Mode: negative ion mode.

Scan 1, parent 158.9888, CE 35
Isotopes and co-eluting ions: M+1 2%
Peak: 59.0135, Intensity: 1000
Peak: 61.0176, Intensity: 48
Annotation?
No confident match or formula. Eluted at 840 s.

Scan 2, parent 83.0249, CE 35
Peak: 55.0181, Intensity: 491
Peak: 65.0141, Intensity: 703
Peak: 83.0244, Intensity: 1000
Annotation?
C3H3N2O-; most likely C3H4N2O as [M-H]-. No structure assigned. (p = 0.90). Eluted at 841 s.
Structure candidates for C3H4N2O [M-H]-, most likely first: 1,3-Dihydroimidazol-2-one, O=c1[nH]cc[nH]1: 0.13 | 1,2-dihydropyrazol-3-one, O=c1cc[nH][nH]1: 0.04 | other: 0.83
Assigned peaks: 65.0141: C3HN2- | 83.0244: C3H3N2O- (precursor)

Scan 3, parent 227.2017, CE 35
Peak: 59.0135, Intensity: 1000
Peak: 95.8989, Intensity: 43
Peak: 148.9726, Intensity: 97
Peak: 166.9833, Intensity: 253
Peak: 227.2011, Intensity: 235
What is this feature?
C14H27O2-; most likely C14H28O2 as [M-H]-. No structure assigned. Class: Fatty Acyls. (p = 0.94). Eluted at 843 s.
Structure candidates for C14H28O2 [M-H]-, most likely first: Dodecyl acetate, CCCCCCCCCCCCOC(C)=O: 0.11 | Myristic acid, CCCCCCCCCCCCCC(=O)O: 0.10 | other: 0.79
Assigned peaks: 59.0135: C2H3O2- | 227.2011: C14H27O2- (precursor)

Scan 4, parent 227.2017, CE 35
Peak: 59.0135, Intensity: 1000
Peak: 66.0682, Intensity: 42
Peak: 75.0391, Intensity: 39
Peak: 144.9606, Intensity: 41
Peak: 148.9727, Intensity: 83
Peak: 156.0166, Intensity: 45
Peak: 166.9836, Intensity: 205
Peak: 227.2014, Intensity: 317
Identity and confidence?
C14H27O2-; most likely C14H28O2 as [M-H]-. No structure assigned. Class: Fatty Acyls. (p = 0.94). Eluted at 848 s.
Structure candidates for C14H28O2 [M-H]-, most likely first: Dodecyl acetate, CCCCCCCCCCCCOC(C)=O: 0.11 | Myristic acid, CCCCCCCCCCCCCC(=O)O: 0.10 | other: 0.79
Assigned peaks: 59.0135: C2H3O2- | 227.2014: C14H27O2- (precursor)

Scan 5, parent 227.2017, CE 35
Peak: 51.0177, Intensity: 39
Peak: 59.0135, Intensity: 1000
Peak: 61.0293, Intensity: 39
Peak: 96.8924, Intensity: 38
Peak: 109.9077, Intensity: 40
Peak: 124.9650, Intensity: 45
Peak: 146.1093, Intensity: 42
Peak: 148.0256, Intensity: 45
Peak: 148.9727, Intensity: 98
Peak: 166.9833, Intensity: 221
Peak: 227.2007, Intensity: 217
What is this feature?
C14H27O2-; most likely C14H28O2 as [M-H]-. No structure assigned. Class: Fatty Acyls. (p = 0.93). Eluted at 853 s.
Structure candidates for C14H28O2 [M-H]-, most likely first: Dodecyl acetate, CCCCCCCCCCCCOC(C)=O: 0.11 | Myristic acid, CCCCCCCCCCCCCC(=O)O: 0.10 | other: 0.79
Assigned peaks: 59.0135: C2H3O2- | 227.2007: C14H27O2- (precursor)

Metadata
Sample origin: Vibrio cholerae
MS platform: Thermo Fusion Orbitrap
Study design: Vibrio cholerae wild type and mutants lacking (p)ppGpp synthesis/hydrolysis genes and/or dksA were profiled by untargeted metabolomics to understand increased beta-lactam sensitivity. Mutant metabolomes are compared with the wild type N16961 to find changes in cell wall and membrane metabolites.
Method: hilic neg
Genotype: wild type
Strain: N16961 background
Material: bacterial cells
Data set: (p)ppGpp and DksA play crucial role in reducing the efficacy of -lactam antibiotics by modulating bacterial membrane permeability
